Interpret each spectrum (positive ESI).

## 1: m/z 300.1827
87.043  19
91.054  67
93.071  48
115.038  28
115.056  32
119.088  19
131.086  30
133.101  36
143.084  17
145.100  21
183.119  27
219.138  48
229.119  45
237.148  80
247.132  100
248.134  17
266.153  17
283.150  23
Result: Main product ions: 247.132 C15H19O3+, 237.148 C14H21O3+, 91.054 C7H7+. C15H26NO5+; most likely C15H22O5 as [M+NH4]+. No structure assigned. Confidence 1.00. Retention time: 160 s.
Candidates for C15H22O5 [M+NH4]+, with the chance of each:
artemisinin, CC1CCC2C(C)C(=O)OC3OC4(C)CCC1C32OO4, p=0.37
3,4-dimethyl-5-carboxypropyl-2-furanpentanoic acid, Cc1c(CCCCC(=O)O)oc(CCCC(=O)O)c1C, p=0.07
CC(C=CC1(O)C2(C)COC1(C)CC(O)C2)=CC(=O)O, p=0.05
not listed, p=0.51

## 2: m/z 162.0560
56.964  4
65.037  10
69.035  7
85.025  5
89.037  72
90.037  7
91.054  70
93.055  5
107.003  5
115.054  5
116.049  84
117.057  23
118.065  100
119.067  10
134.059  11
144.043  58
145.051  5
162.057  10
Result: Peaks explained: 118.065 C8H8N+, 116.049 C8H6N+, 89.037 C7H5+. Tentative: Indole-3-carboxylic acid (C9H7NO2, [M+H]+), O=C(O)c1c[nH]c2ccccc12, or a close isomer. Retention time: 166 s.

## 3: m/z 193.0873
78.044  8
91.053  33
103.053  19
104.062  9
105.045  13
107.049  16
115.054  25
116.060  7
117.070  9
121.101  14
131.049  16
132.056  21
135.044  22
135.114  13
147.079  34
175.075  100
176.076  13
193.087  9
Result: Fragments: 175.075 C11H11O2+, 147.079 C10H11O+, 135.044 C8H7O2+, 115.054 C9H7+, 103.053 C8H7+, 91.053 C7H7+. C11H13O3+; most likely C11H12O3 as [M+H]+. No structure assigned. Confidence 0.92. Retention time: 221 s.

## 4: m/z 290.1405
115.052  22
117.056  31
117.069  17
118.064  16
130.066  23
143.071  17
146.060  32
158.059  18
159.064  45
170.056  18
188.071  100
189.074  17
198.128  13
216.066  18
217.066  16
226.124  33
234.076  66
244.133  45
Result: Assigned ions: 234.076 C12H12NO4+, 188.071 C11H10NO2+, 159.064 C7H11O4+. C16H20NO4+; most likely C16H19NO4 as [M+H]+. No structure assigned. Confidence 0.93. Retention time: 244 s.
Candidates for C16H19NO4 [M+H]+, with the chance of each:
CC(C)=CCc1cc2[nH]cc(CC(O)C(=O)O)c2cc1O (in silico), p=0.07
CC(C)=CCc1c(O)ccc2[nH]cc(CC(O)C(=O)O)c12 (in silico), p=0.03
not listed, p=0.90

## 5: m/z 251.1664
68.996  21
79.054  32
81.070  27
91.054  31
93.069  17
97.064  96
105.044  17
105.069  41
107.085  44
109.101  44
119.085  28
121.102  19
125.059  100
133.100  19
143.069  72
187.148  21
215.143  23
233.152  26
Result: Composition C15H23O3+; not identified further. Confidence 1.00. Retention time: 247 s.

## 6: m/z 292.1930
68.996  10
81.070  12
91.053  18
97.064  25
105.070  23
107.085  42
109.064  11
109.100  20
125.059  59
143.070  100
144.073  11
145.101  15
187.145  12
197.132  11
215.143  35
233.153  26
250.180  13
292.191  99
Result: Main product ions: 143.070 C7H11O3+, 125.059 C7H9O2+. Composition C17H26NO3+; not identified further. Confidence 0.99. Retention time: 248 s.

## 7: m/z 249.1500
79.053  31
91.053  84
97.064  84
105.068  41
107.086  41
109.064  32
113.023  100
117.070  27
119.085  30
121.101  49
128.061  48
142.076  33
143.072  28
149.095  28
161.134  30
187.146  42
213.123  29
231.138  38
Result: Composition C15H21O3+; not identified further. Confidence 0.99. Retention time: 266 s.

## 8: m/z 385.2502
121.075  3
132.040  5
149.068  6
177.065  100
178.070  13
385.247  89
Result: C23H33N2O3+; most likely C23H32N2O3 as [M+H]+. No structure assigned. Class: Isoindoles and derivatives. Confidence 0.96. Retention time: 268 s.
Candidates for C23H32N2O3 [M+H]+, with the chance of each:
CC1CCC2C(C)(C)C(O)CCC2(C)C12Cc1c(O)cc3c(c1O2)C(N)=NC3, p=0.12
CC1CCC2C(C)(C)C(O)CCC2(C)C12Cc1c(O)cc3c(c1O2)CNC3=N, p=0.05
not listed, p=0.83

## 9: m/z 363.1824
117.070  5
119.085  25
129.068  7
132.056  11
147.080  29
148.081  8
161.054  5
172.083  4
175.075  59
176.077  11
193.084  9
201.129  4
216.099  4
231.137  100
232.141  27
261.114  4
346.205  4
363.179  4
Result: Composition C20H27O6+; not identified further. Confidence 0.99. Retention time: 274 s.

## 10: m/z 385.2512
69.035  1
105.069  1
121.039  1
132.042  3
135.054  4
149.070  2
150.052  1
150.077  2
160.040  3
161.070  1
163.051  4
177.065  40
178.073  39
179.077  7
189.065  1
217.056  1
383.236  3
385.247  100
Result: Main product ions: 177.065 C9H9N2O2+, 149.070 C8H9N2O+, 135.054 C7H7N2O+. C23H33N2O3+; most likely C23H32N2O3 as [M+H]+. No structure assigned. Class: Isoindoles and derivatives. Confidence 0.94. Retention time: 291 s.
Candidates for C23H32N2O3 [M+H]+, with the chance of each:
CC1CCC2C(C)(C)C(O)CCC2(C)C12Cc1c(O)cc3c(c1O2)CNC3=N, p=0.20
CC1CCC2C(C)(C)C(O)CCC2(C)C12Cc1c(O)cc3c(c1O2)C(N)=NC3, p=0.18
not listed, p=0.62

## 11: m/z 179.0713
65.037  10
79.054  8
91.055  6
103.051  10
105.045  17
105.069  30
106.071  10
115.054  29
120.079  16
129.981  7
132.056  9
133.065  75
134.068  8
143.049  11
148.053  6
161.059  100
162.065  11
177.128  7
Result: Fragment formulas: 161.059 C10H9O2+, 143.049 C10H7O+, 133.065 C9H9O+, 115.054 C9H7+, 105.069 C8H9+, 79.054 C6H7+. Composition C10H11O3+; not identified further. Confidence 1.00. Retention time: 302 s.

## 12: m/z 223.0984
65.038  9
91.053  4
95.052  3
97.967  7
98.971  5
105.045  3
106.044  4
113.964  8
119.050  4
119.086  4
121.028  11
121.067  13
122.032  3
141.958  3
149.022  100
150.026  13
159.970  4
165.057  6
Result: Fragments: 149.022 C8H5O3+, 121.028 C7H5O2+. C12H15O4+; most likely C12H14O4 as [M+H]+. No structure assigned. Class: Benzene and substituted derivatives. Confidence 0.96. Retention time: 305 s.
Candidates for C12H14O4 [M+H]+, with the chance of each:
Monobutyl phthalate, CCCCOC(=O)c1ccccc1C(=O)O, p=0.25
Diethyl phthalate, CCOC(=O)c1ccccc1C(=O)OCC, p=0.20
not listed, p=0.55

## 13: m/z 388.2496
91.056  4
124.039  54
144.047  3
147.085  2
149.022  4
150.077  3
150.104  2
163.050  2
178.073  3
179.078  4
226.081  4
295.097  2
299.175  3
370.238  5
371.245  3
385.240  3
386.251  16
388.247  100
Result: Unassigned. Retention time: 305 s.

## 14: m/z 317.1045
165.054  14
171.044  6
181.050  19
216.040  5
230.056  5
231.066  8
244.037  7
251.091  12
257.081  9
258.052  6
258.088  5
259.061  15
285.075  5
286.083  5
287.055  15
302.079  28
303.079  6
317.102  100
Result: Fragments: 287.055 C15H11O6+, 259.061 C14H11O5+, 181.050 C9H9O4+, 165.054 C9H9O3+. C17H17O6+; most likely C17H16O6 as [M+H]+. No structure assigned. Confidence 0.84. Retention time: 325 s.
Candidates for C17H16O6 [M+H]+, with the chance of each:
Dechlorodehydrogriseofulvin, COC1=CC(=O)C=C(C)C12Oc1cc(OC)cc(OC)c1C2=O, p=0.12
not listed, p=0.88

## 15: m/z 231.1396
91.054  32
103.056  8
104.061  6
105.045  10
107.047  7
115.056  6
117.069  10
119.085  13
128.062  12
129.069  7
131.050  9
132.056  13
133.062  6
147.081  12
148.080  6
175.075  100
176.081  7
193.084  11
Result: Fragments: 175.075 C11H11O2+, 119.085 C9H11+, 91.054 C7H7+. Composition C15H19O2+; not identified further. Confidence 1.00. Retention time: 333 s.

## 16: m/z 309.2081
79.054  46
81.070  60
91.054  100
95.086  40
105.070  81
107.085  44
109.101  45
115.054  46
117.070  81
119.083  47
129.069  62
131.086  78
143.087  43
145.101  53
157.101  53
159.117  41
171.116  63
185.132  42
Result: Ion formula probably C18H29O4+. Confidence 0.63. Retention time: 342 s.

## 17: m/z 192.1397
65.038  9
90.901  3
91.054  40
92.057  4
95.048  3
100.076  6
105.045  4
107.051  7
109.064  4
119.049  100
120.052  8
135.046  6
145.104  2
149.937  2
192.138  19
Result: Fragments: 119.049 C8H7O+, 91.054 C7H7+, 65.038 C5H5+. Composition C12H18NO+; not identified further. Class: Benzene and substituted derivatives. Confidence 1.00. Retention time: 348 s.

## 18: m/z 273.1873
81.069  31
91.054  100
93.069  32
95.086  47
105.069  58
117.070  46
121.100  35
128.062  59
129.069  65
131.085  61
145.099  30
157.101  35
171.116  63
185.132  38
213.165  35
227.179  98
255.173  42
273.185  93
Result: Main product ions: 227.179 C17H23+, 129.069 C10H9+, 91.054 C7H7+. Composition C18H25O2+; not identified further. Confidence 0.99. Retention time: 351 s.

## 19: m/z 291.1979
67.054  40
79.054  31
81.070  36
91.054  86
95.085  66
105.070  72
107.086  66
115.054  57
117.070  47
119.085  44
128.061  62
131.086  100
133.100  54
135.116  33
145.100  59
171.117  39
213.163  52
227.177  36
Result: Main product ions: 131.086 C10H11+, 105.070 C8H9+, 95.085 C7H11+, 91.054 C7H7+. Level 3: related to the [M+H-H2O]+ ion of [12-hydroxy-6-(hydroxymethyl)-10-methyl-2-(4-methylpent-3-enyl)dodeca-2,6,10-trienyl] acetate, CC(=O)OCC(=CCCC(=CCCC(C)=CCO)CO)CCC=C(C)C, with -C4H8 (-56.0626 Da). That gives C18H27O3+. The link is tentative. Retention time: 352 s.

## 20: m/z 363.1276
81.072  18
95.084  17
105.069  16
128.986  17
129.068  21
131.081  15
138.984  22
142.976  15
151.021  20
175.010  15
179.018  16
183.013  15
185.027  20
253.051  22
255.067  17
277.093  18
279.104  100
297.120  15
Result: No confident match or formula. Retention time: 359 s.

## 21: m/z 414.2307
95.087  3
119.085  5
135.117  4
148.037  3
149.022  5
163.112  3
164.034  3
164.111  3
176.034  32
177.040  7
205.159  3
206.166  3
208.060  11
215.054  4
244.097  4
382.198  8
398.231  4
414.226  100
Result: C24H32NO5+; most likely C24H31NO5 as [M+H]+. No structure assigned. Confidence 0.93. Retention time: 363 s.

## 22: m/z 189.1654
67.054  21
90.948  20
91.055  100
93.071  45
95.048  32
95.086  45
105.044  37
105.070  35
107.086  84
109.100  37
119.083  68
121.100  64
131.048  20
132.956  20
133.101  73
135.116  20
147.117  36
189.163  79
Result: Assigned ions: 133.101 C10H13+, 107.086 C8H11+, 91.055 C7H7+. Composition C14H21+; not identified further. Confidence 0.99. Retention time: 379 s.

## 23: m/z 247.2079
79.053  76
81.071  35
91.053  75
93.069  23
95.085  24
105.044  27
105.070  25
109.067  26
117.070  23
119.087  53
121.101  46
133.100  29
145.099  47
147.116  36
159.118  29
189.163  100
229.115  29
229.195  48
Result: Peaks explained: 189.163 C14H21+, 91.053 C7H7+, 79.053 C6H7+. Composition C17H27O+; not identified further. Confidence 1.00. Retention time: 383 s.

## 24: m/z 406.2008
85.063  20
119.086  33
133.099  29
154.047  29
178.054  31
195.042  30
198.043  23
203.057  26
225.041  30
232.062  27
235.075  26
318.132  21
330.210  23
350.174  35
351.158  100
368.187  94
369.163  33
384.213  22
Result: Unassigned. Retention time: 385 s.

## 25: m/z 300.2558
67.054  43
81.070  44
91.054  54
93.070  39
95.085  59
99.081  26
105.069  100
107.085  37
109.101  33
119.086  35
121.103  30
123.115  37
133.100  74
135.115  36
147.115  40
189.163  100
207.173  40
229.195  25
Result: Ion formula probably C17H34NO3+. Confidence 0.84. Retention time: 386 s.

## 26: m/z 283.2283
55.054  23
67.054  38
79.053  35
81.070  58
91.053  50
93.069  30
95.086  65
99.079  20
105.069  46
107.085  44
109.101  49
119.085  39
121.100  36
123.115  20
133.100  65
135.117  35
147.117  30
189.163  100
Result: Fragment formulas: 189.163 C14H21+, 133.100 C10H13+, 95.086 C7H11+, 81.070 C6H9+. Composition C17H31O3+; not identified further. Confidence 0.99. Retention time: 388 s.

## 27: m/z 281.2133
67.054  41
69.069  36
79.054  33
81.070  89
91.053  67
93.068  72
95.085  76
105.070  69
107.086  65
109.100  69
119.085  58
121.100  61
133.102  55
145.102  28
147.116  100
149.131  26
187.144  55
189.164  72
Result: Main product ions: 147.116 C11H15+, 81.070 C6H9+. Composition C17H29O3+; not identified further. Confidence 1.00. Retention time: 391 s.

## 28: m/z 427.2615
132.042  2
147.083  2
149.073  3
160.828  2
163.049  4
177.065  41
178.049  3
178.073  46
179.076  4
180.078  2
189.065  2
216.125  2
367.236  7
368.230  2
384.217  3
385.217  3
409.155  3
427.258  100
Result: Fragment formulas: 367.236 C23H31N2O2+, 177.065 C9H9N2O2+. C25H35N2O4+; most likely C25H34N2O4 as [M+H]+. No structure assigned. Confidence 0.94. Retention time: 398 s.
Candidates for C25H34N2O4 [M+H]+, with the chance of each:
CC(=O)OC1CCC23Oc4c(c(O)cc5c4CNC5=N)CC2(C)C(C)CCC3C1(C)C, p=0.18
not listed, p=0.82

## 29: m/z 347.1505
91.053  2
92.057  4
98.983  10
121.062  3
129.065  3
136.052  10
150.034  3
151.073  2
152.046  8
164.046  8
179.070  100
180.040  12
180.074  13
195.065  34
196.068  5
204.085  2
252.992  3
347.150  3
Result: C19H23O6+; most likely C19H22O6 as [M+H]+. No structure assigned. Confidence 0.94. Retention time: 400 s.

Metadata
Species: Stachybotrys
MS platform: Xevo G2 Q-Tof
Study: Stachybotrys at
